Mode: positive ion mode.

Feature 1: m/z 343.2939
m/z:175.0868, rel:4
m/z:183.1718, rel:5
m/z:240.2308, rel:100, ion:C15H30NO+
m/z:241.2336, rel:17
m/z:328.1817, rel:8
Interpretation: Ion formula C19H39N2O3+; adduct and structure open. Likely class: Carboxylic acids and derivatives. Retention 412 s.

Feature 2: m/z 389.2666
m/z:121.1010, rel:32, ion:C9H13+
m/z:123.0802, rel:22, ion:C8H11O+
m/z:133.1007, rel:41, ion:C10H13+
m/z:145.1011, rel:56, ion:C11H13+
m/z:147.1177, rel:44, ion:C11H15+
m/z:159.1167, rel:30, ion:C12H15+
m/z:161.1317, rel:25, ion:C12H17+
m/z:173.1333, rel:22, ion:C13H17+
m/z:199.1502, rel:31
m/z:201.1638, rel:46, ion:C15H21+
m/z:211.1466, rel:25, ion:C16H19+
m/z:215.1794, rel:100, ion:C16H23+
m/z:216.1820, rel:24
m/z:229.1608, rel:28
m/z:261.1836, rel:31, ion:C17H25O2+
m/z:309.2562, rel:35, ion:C23H33+
m/z:325.2517, rel:94, ion:C23H33O+
m/z:326.2526, rel:24
m/z:327.2667, rel:47, ion:C23H35O+
m/z:337.2540, rel:23
m/z:353.2433, rel:32
m/z:355.2594, rel:82
Interpretation: Ion formula C24H37O4+; adduct and structure open. Likely class: Steroids and steroid derivatives. Retention 439 s.
Ranked candidates: 3,12-Diketocholanic acid, CC(CCC(=O)O)C1CCC2C3CCC4CC(=O)CCC4(C)C3CC(=O)C12C as [M+H]+ 0.06 | 3-alpha-7-beta-12-keto, CC(CCC(=O)O)C1CCC2C3C(O)CC4CC(O)CCC4(C)C3CC(=O)C12C as [M+H-H2O]+ 0.05 | something else 0.89

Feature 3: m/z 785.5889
m/z:215.1788, rel:4, ion:C16H23+
m/z:339.2669, rel:16, ion:C24H35O+
m/z:340.2717, rel:4
m/z:357.2778, rel:100, ion:C24H37O2+
m/z:358.2811, rel:35
m/z:359.2841, rel:4
m/z:375.2872, rel:8, ion:C24H39O3+
Interpretation: Ion formula C48H81O8+; adduct and structure open. Likely class: Steroids and steroid derivatives. Retention 440 s.
Ranked candidates for C24H40O4 [2M+H]+: ChenoDeoxyCholic acid, CC(CCC(=O)O)C1CCC2C3C(O)CC4CC(O)CCC4(C)C3CCC12C 0.30 | Hyodeoxycholic acid, CC(CCC(=O)O)C1CCC2C3CC(O)C4CC(O)CCC4(C)C3CCC12C 0.06 | something else 0.64

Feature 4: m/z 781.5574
m/z:145.0999, rel:4, ion:C11H13+
m/z:215.1793, rel:5, ion:C16H23+
m/z:309.2566, rel:42, ion:C23H33+
m/z:310.2587, rel:16
m/z:325.2513, rel:14, ion:C23H33O+
m/z:326.2509, rel:5
m/z:327.2672, rel:9, ion:C23H35O+
m/z:328.2701, rel:4
m/z:337.2499, rel:16, ion:C24H33O+
m/z:338.2577, rel:6
m/z:353.2471, rel:5, ion:C24H33O2+
m/z:355.2618, rel:83, ion:C24H35O2+
m/z:356.2637, rel:15
m/z:357.2743, rel:9
m/z:371.2561, rel:43, ion:C24H35O3+
m/z:372.2599, rel:11
m/z:373.2716, rel:100, ion:C24H37O3+
m/z:374.2753, rel:18
m/z:375.2798, rel:5
m/z:389.2677, rel:11, ion:C24H37O4+
m/z:391.2836, rel:43, ion:C24H39O4+
m/z:392.2866, rel:13
Interpretation: Ion formula C48H77O8+; adduct and structure open. Likely class: Steroids and steroid derivatives. Retention 452 s.

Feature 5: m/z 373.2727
m/z:105.0704, rel:44, ion:C8H9+
m/z:107.0868, rel:38
m/z:119.0854, rel:29, ion:C9H11+
m/z:133.0997, rel:45
m/z:135.1167, rel:47, ion:C10H15+
m/z:145.1015, rel:62, ion:C11H13+
m/z:147.1172, rel:81, ion:C11H15+
m/z:149.1335, rel:38
m/z:157.1019, rel:35, ion:C12H13+
m/z:159.1158, rel:56, ion:C12H15+
m/z:161.1315, rel:52, ion:C12H17+
m/z:173.1329, rel:38, ion:C13H17+
m/z:177.1274, rel:33, ion:C12H17O+
m/z:187.1480, rel:52, ion:C14H19+
m/z:197.1309, rel:33, ion:C15H17+
m/z:199.1478, rel:50, ion:C15H19+
m/z:201.1640, rel:40, ion:C15H21+
m/z:213.1653, rel:42
m/z:227.1796, rel:50, ion:C17H23+
m/z:337.2504, rel:85, ion:C24H33O+
m/z:355.2604, rel:100, ion:C24H35O2+
m/z:357.2772, rel:67
Interpretation: Ion formula C24H37O3+; adduct and structure open. Likely class: Steroids and steroid derivatives. Retention 452 s.

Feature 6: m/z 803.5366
m/z:180.1036, rel:6
m/z:411.2479, rel:24, ion:C24H36NaO4+
m/z:412.2490, rel:9
m/z:413.2643, rel:100, ion:C24H38NaO4+
m/z:414.2664, rel:21
m/z:415.2716, rel:6
Interpretation: Ion formula C48H76NaO8+; adduct and structure open. Likely class: Steroids and steroid derivatives. Retention 458 s.

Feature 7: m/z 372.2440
m/z:251.1536, rel:2, ion:C17H19N2+
m/z:328.1927, rel:1
m/z:356.2121, rel:17, ion:C24H26N3+
m/z:357.2162, rel:6
m/z:358.2191, rel:1
m/z:372.2446, rel:100, ion:C25H30N3+ (precursor)
Interpretation: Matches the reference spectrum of Gentian violet cation. Formula C25H30N3, ion [M]+, structure C[N+](C)=C1C=CC(=C(c2ccc(N(C)C)cc2)c2ccc(N(C)C)cc2)C=C1. Retention 462 s.

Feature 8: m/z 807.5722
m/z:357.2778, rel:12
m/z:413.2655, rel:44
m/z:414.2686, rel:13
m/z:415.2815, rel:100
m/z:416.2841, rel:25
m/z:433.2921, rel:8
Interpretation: Ion formula C48H80NaO8+; adduct and structure open. Retention 474 s.

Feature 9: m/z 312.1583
m/z:112.0757, rel:7, ion:C6H10NO+
m/z:115.0543, rel:9, ion:C9H7+
m/z:116.0582, rel:5
m/z:131.0485, rel:17, ion:C9H7O+
m/z:138.0917, rel:5, ion:C8H12NO+
m/z:141.0699, rel:80, ion:C11H9+
m/z:142.0733, rel:6
m/z:159.0455, rel:5
m/z:161.0586, rel:7, ion:C10H9O2+
m/z:169.0648, rel:100, ion:C12H9O+
m/z:170.0684, rel:10
m/z:171.0807, rel:5, ion:C12H11O+
m/z:197.0579, rel:29
m/z:198.0604, rel:6
m/z:199.0751, rel:26, ion:C13H11O2+
m/z:227.0702, rel:53, ion:C14H11O3+
m/z:228.0732, rel:8
Interpretation: Ion formula C19H22NO3+; adduct and structure open. Retention 476 s.

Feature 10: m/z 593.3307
m/z:180.1017, rel:45, ion:C10H14NO2+
m/z:299.1380, rel:18, ion:C17H19N2O3+
m/z:300.1411, rel:5
m/z:301.1536, rel:100, ion:C17H21N2O3+
m/z:302.1572, rel:21
Interpretation: Likely formula C33H44N4O6 ([M+H]+, ion C33H45N4O6+). Likely class: Tetrapyrroles and derivatives. Retention 510 s.
Ranked candidates for C33H44N4O6 [M+H]+: Urobilinogen, CCC1=C(C)C(Cc2[nH]c(Cc3[nH]c(CC4NC(=O)C(C)=C4CC)c(C)c3CCC(=O)O)c(CCC(=O)O)c2C)NC1=O 0.45 | something else 0.55

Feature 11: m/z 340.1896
m/z:103.0552, rel:42, ion:C8H7+
m/z:112.0765, rel:86, ion:C6H10NO+
m/z:113.0769, rel:9
m/z:131.0492, rel:100, ion:C9H7O+
m/z:132.0544, rel:19
m/z:134.1060, rel:16
m/z:135.0441, rel:18, ion:C8H7O2+
m/z:136.0755, rel:10, ion:C8H10NO+
m/z:138.0921, rel:35, ion:C8H12NO+
m/z:147.1177, rel:14, ion:C11H15+
m/z:151.0989, rel:10
m/z:161.0585, rel:58, ion:C10H9O2+
m/z:164.1075, rel:50, ion:C10H14NO+
m/z:165.1083, rel:12
m/z:178.1248, rel:12
m/z:179.1294, rel:88, ion:C11H17NO+•
m/z:180.1325, rel:26
m/z:187.0695, rel:9
m/z:207.0764, rel:12
m/z:227.1060, rel:14, ion:C15H15O2+
m/z:252.0921, rel:9
m/z:340.1886, rel:50, ion:C21H26NO3+ (precursor)
Interpretation: Ion formula C21H26NO3+; adduct and structure open. Retention 519 s.

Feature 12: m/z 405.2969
m/z:109.1053, rel:30
m/z:119.0891, rel:30
m/z:121.1034, rel:40
m/z:135.1173, rel:35, ion:C10H15+
m/z:145.1009, rel:100, ion:C11H13+
m/z:147.1192, rel:35
m/z:149.1319, rel:28, ion:C11H17+
m/z:163.1496, rel:36
m/z:173.1313, rel:27, ion:C13H17+
m/z:199.1473, rel:71, ion:C15H19+
m/z:200.1570, rel:23, ion:C15H20+•
m/z:201.1615, rel:31
m/z:213.1623, rel:41, ion:C16H21+
m/z:215.1819, rel:27
m/z:227.1387, rel:29
m/z:309.2586, rel:75, ion:C23H33+
m/z:310.2657, rel:44, ion:C23H34+•
m/z:327.2711, rel:34
m/z:337.2513, rel:29, ion:C24H33O+
m/z:355.2601, rel:76, ion:C24H35O2+
m/z:356.2601, rel:27
m/z:369.2800, rel:30, ion:C25H37O2+
Interpretation: Ion formula C25H41O4+; adduct and structure open. Likely class: Steroids and steroid derivatives. Retention 520 s.

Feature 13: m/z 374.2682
m/z:105.0708, rel:9, ion:C8H9+
m/z:107.0842, rel:9, ion:C8H11+
m/z:109.0662, rel:19
m/z:109.1005, rel:9, ion:C8H13+
m/z:123.0442, rel:100, ion:C7H7O2+
m/z:124.0477, rel:12
m/z:133.0974, rel:10
m/z:137.0593, rel:10, ion:C8H9O2+
m/z:145.0996, rel:13
m/z:149.0592, rel:24, ion:C9H9O2+
m/z:153.0889, rel:12
m/z:157.0624, rel:9
m/z:163.0764, rel:22
m/z:164.0785, rel:10
m/z:173.1318, rel:9, ion:C13H17+
m/z:187.1493, rel:10
m/z:261.1814, rel:9
m/z:301.1784, rel:21, ion:C19H25O3+
m/z:354.3421, rel:8
m/z:357.2768, rel:10
m/z:372.2430, rel:20
m/z:374.2687, rel:40, ion:C23H36NO3+ (precursor)
Interpretation: Ion formula C23H36NO3+; adduct and structure open. Retention 526 s.

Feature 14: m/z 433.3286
m/z:106.0526, rel:22
m/z:119.0822, rel:19
m/z:121.1017, rel:20, ion:C9H13+
m/z:145.1004, rel:25, ion:C11H13+
m/z:147.1192, rel:21
m/z:149.1330, rel:19, ion:C11H17+
m/z:151.1130, rel:19
m/z:161.1321, rel:43, ion:C12H17+
m/z:165.0878, rel:36
m/z:199.1470, rel:25, ion:C15H19+
m/z:213.1619, rel:22, ion:C16H21+
m/z:227.1752, rel:18
m/z:253.1931, rel:69
m/z:254.2027, rel:24, ion:C19H26+•
m/z:271.2047, rel:100, ion:C19H27O+
m/z:272.2132, rel:41, ion:C19H28O+•
m/z:280.2620, rel:20
m/z:289.2156, rel:38, ion:C19H29O2+
m/z:290.2240, rel:18, ion:C19H30O2+•
m/z:397.3071, rel:53, ion:C27H41O2+
m/z:398.3190, rel:18, ion:C27H42O2+•
m/z:415.3192, rel:20, ion:C27H43O3+
Interpretation: Ion formula C27H45O4+; adduct and structure open. Retention 528 s.
Ranked candidates for C27H44O4 [M+H]+: Gitogenin, CC1CCC2(OC1)OC1CC3C4CCC5CC(O)C(O)CC5(C)C4CCC3(C)C1C2C 0.10 | 5beta-spirostan-1beta,3alpha-diol, CC1CCC2(OC1)OC1CC3C4CCC5CC(O)CC(O)C5(C)C4CCC3(C)C1C2C 0.09 | Chlorogenin, CC1CCC2(OC1)OC1CC3C4CC(O)C5CC(O)CCC5(C)C4CCC3(C)C1C2C 0.08 | Rockogenin, CC1CCC2(OC1)OC1CC3C4CCC5CC(O)CCC5(C)C4CC(O)C3(C)C1C2C 0.08 | CC1CCC2(OC1)OC1CC3C4CCC5CC(O)CCC5(C)C4C(O)CC3(C)C1C2C 0.05 | something else 0.60

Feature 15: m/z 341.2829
m/z:95.0866, rel:24
m/z:105.0694, rel:30, ion:C8H9+
m/z:107.0840, rel:22
m/z:109.1020, rel:41, ion:C8H13+
m/z:117.0720, rel:28
m/z:119.0847, rel:55, ion:C9H11+
m/z:121.1008, rel:23, ion:C9H13+
m/z:123.1179, rel:30
m/z:132.0910, rel:21
m/z:133.1031, rel:23
m/z:147.1170, rel:42, ion:C11H15+
m/z:159.1169, rel:44, ion:C12H15+
m/z:161.1300, rel:45
m/z:163.1475, rel:34, ion:C12H19+
m/z:173.1319, rel:23, ion:C13H17+
m/z:175.1511, rel:34
m/z:187.1502, rel:42
m/z:201.1651, rel:20
m/z:213.1643, rel:71, ion:C16H21+
m/z:227.1779, rel:37, ion:C17H23+
m/z:323.2725, rel:100, ion:C24H35+
m/z:324.2794, rel:26, ion:C24H36+•
Interpretation: Ion formula C24H37O+; adduct and structure open. Retention 536 s.

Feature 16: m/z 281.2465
m/z:95.0868, rel:64
m/z:105.0707, rel:90, ion:C8H9+
m/z:107.0859, rel:47, ion:C8H11+
m/z:109.1015, rel:100, ion:C8H13+
m/z:119.0859, rel:64, ion:C9H11+
m/z:121.1001, rel:43, ion:C9H13+
m/z:123.1170, rel:52, ion:C9H15+
m/z:133.1009, rel:85, ion:C10H13+
m/z:135.1161, rel:50, ion:C10H15+
m/z:137.0956, rel:44, ion:C9H13O+
m/z:137.1318, rel:35, ion:C10H17+
m/z:147.1164, rel:88, ion:C11H15+
m/z:149.1327, rel:45, ion:C11H17+
m/z:161.1324, rel:58
m/z:165.1260, rel:30, ion:C11H17O+
m/z:175.1472, rel:70
m/z:202.0980, rel:39
m/z:224.1312, rel:76
m/z:233.1326, rel:40
m/z:245.2249, rel:57, ion:C18H29+
m/z:254.1398, rel:82
m/z:263.2361, rel:28, ion:C18H31O+
Interpretation: Ion formula C18H33O2+; adduct and structure open. Retention 544 s.

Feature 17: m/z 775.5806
m/z:359.2943, rel:15, ion:C24H39O2+
m/z:360.2913, rel:4
m/z:399.2836, rel:100, ion:C24H40NaO3+
m/z:400.2886, rel:29
m/z:401.2924, rel:6
m/z:415.2535, rel:6
m/z:433.2622, rel:4
m/z:761.5237, rel:5
m/z:772.4819, rel:9
m/z:773.5095, rel:4
Interpretation: Ion formula C48H80NaO6+; adduct and structure open. This ion alone may not settle the call. Retention 554 s.

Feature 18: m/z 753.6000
m/z:135.1166, rel:12, ion:C10H15+
m/z:149.1321, rel:14, ion:C11H17+
m/z:161.1328, rel:6, ion:C12H17+
m/z:163.1479, rel:9, ion:C12H19+
m/z:169.1214, rel:7, ion:C10H17O2+
m/z:177.1629, rel:6, ion:C13H21+
m/z:181.1212, rel:6, ion:C11H17O2+
m/z:195.1366, rel:19, ion:C12H19O2+
m/z:209.1526, rel:8, ion:C13H21O2+
m/z:223.1686, rel:7, ion:C14H23O2+
m/z:249.1843, rel:10, ion:C16H25O2+
m/z:263.1989, rel:11, ion:C17H27O2+
m/z:323.2722, rel:10, ion:C24H35+
m/z:339.2672, rel:17, ion:C24H35O+
m/z:340.2705, rel:7
m/z:341.2807, rel:18
m/z:357.2771, rel:66, ion:C24H37O2+
m/z:358.2796, rel:21
m/z:359.2923, rel:100, ion:C24H39O2+
m/z:360.2962, rel:29
m/z:375.2879, rel:16, ion:C24H39O3+
m/z:376.2930, rel:6
Interpretation: Tentative composition C48H81O6+. Likely class: Steroids and steroid derivatives. Retention 558 s.

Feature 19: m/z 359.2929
m/z:95.0862, rel:28, ion:C7H11+
m/z:105.0708, rel:31, ion:C8H9+
m/z:107.0861, rel:46, ion:C8H11+
m/z:109.1017, rel:71, ion:C8H13+
m/z:121.1016, rel:69, ion:C9H13+
m/z:133.1013, rel:46, ion:C10H13+
m/z:135.1159, rel:100, ion:C10H15+
m/z:147.1165, rel:40, ion:C11H15+
m/z:149.1324, rel:99, ion:C11H17+
m/z:151.1103, rel:28
m/z:161.1308, rel:26
m/z:163.1472, rel:63, ion:C12H19+
m/z:175.1474, rel:33, ion:C13H19+
m/z:177.1629, rel:23, ion:C13H21+
m/z:181.1226, rel:23, ion:C11H17O2+
m/z:189.1635, rel:22, ion:C14H21+
m/z:195.1369, rel:26, ion:C12H19O2+
m/z:203.1782, rel:29, ion:C15H23+
m/z:235.1685, rel:20, ion:C15H23O2+
m/z:249.1837, rel:23, ion:C16H25O2+
m/z:263.2002, rel:23, ion:C17H27O2+
m/z:359.2924, rel:75, ion:C24H39O2+ (precursor)
Interpretation: Ion formula C24H39O2+; adduct and structure open. Likely class: Steroids and steroid derivatives. Retention 564 s.

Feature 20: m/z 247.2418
m/z:91.0567, rel:22
m/z:93.0698, rel:55, ion:C7H9+
m/z:95.0863, rel:39, ion:C7H11+
m/z:97.0983, rel:11
m/z:105.0716, rel:16
m/z:107.0862, rel:83, ion:C8H11+
m/z:108.0908, rel:17
m/z:109.1013, rel:31, ion:C8H13+
m/z:110.1049, rel:15
m/z:121.1019, rel:84, ion:C9H13+
m/z:122.1075, rel:19
m/z:135.1182, rel:79
m/z:137.1330, rel:15, ion:C10H17+
m/z:149.1322, rel:100, ion:C11H17+
m/z:150.1358, rel:17
m/z:151.1468, rel:15, ion:C11H19+
m/z:163.1467, rel:25, ion:C12H19+
m/z:165.1620, rel:14
m/z:177.1625, rel:20, ion:C13H21+
m/z:191.1814, rel:31
m/z:205.1951, rel:10, ion:C15H25+
m/z:247.2401, rel:42, ion:C18H31+ (precursor)
Interpretation: Ion formula C18H31+; adduct and structure open. Retention 574 s.

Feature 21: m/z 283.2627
m/z:93.0704, rel:25, ion:C7H9+
m/z:95.0863, rel:42, ion:C7H11+
m/z:97.0657, rel:33, ion:C6H9O+
m/z:97.1012, rel:40, ion:C7H13+
m/z:107.0864, rel:71, ion:C8H11+
m/z:109.1019, rel:45, ion:C8H13+
m/z:111.0810, rel:30, ion:C7H11O+
m/z:111.1167, rel:18, ion:C8H15+
m/z:121.1008, rel:73, ion:C9H13+
m/z:123.1148, rel:18
m/z:125.0964, rel:22, ion:C8H13O+
m/z:135.1168, rel:100, ion:C10H15+
m/z:139.1104, rel:44
m/z:149.1326, rel:64, ion:C11H17+
m/z:150.1357, rel:17
m/z:153.1284, rel:43
m/z:163.1481, rel:43
m/z:167.1431, rel:19, ion:C11H19O+
m/z:177.1626, rel:31
m/z:191.1799, rel:22
m/z:209.1870, rel:17
m/z:247.2393, rel:29
Interpretation: Likely formula C18H34O2 ([M+H]+, ion C18H35O2+). Retention 598 s.

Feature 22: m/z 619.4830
m/z:321.2391, rel:100, ion:C18H34NaO3+
m/z:322.2415, rel:24
m/z:323.2503, rel:4
m/z:393.9690, rel:5
m/z:413.9758, rel:5
m/z:415.9701, rel:4
m/z:455.9876, rel:5
m/z:475.9931, rel:7
m/z:477.9872, rel:12
m/z:540.0042, rel:29
m/z:558.0132, rel:8
Interpretation: Ion formula C36H68NaO6+; adduct and structure open. Retention 632 s.

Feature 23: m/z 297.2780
m/z:93.0704, rel:17, ion:C7H9+
m/z:95.0869, rel:42
m/z:97.0657, rel:26, ion:C6H9O+
m/z:97.1025, rel:28
m/z:107.0865, rel:77
m/z:109.1022, rel:24
m/z:111.0805, rel:26, ion:C7H11O+
m/z:111.1162, rel:21, ion:C8H15+
m/z:121.1010, rel:94, ion:C9H13+
m/z:123.1159, rel:24, ion:C9H15+
m/z:125.0953, rel:19, ion:C8H13O+
m/z:135.1174, rel:100, ion:C10H15+
m/z:139.1115, rel:25, ion:C9H15O+
m/z:149.1320, rel:84, ion:C11H17+
m/z:163.1477, rel:39, ion:C12H19+
m/z:165.1612, rel:16
m/z:167.1431, rel:17, ion:C11H19O+
m/z:177.1634, rel:32
m/z:191.1775, rel:21
m/z:247.2412, rel:63, ion:C18H31+
m/z:248.2436, rel:17
m/z:265.2510, rel:22, ion:C18H33O+
Interpretation: Ion formula C19H37O2+; adduct and structure open. Likely class: Fatty Acyls. Retention 654 s.

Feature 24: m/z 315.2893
m/z:93.0705, rel:18, ion:C7H9+
m/z:95.0863, rel:21, ion:C7H11+
m/z:97.0652, rel:27, ion:C6H9O+
m/z:97.1036, rel:13
m/z:107.0855, rel:70, ion:C8H11+
m/z:109.1011, rel:41, ion:C8H13+
m/z:111.0803, rel:27, ion:C7H11O+
m/z:121.1015, rel:70, ion:C9H13+
m/z:122.1056, rel:15
m/z:123.1174, rel:13, ion:C9H15+
m/z:125.0961, rel:17, ion:C8H13O+
m/z:135.1170, rel:78, ion:C10H15+
m/z:139.1127, rel:21
m/z:149.1324, rel:58, ion:C11H17+
m/z:153.1278, rel:16, ion:C10H17O+
m/z:163.1474, rel:48, ion:C12H19+
m/z:177.1631, rel:47
m/z:191.1775, rel:20
m/z:195.1750, rel:16
m/z:247.2410, rel:100, ion:C18H31+
m/z:248.2457, rel:16
m/z:265.2520, rel:44, ion:C18H33O+
Interpretation: Likely formula C19H38O3 ([M+H]+, ion C19H39O3+). Likely class: Fatty Acyls. Retention 656 s.

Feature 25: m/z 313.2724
m/z:95.0880, rel:21
m/z:107.0848, rel:29, ion:C8H11+
m/z:109.1013, rel:25, ion:C8H13+
m/z:111.1164, rel:13, ion:C8H15+
m/z:119.0861, rel:20, ion:C9H11+
m/z:123.1171, rel:35, ion:C9H15+
m/z:133.1006, rel:20, ion:C10H13+
m/z:135.1143, rel:16
m/z:141.1273, rel:100, ion:C9H17O+
m/z:147.1156, rel:21, ion:C11H15+
m/z:149.1335, rel:14
m/z:161.1319, rel:23, ion:C12H17+
m/z:163.1481, rel:18, ion:C12H19+
m/z:165.1626, rel:16, ion:C12H21+
m/z:169.1566, rel:24
m/z:175.1485, rel:14
m/z:177.1630, rel:13
m/z:189.1663, rel:13
m/z:219.2086, rel:20
m/z:235.2438, rel:24
m/z:245.2244, rel:28, ion:C18H29+
m/z:253.2499, rel:54
Interpretation: Likely formula C19H36O3 ([M+H]+, ion C19H37O3+). Likely class: Fatty Acyls. Retention 673 s.

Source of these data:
Organism or sample type: Homo sapiens
Mass spectrometer: maXis
Sample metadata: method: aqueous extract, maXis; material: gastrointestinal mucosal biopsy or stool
Study: Human dataset
MassIVE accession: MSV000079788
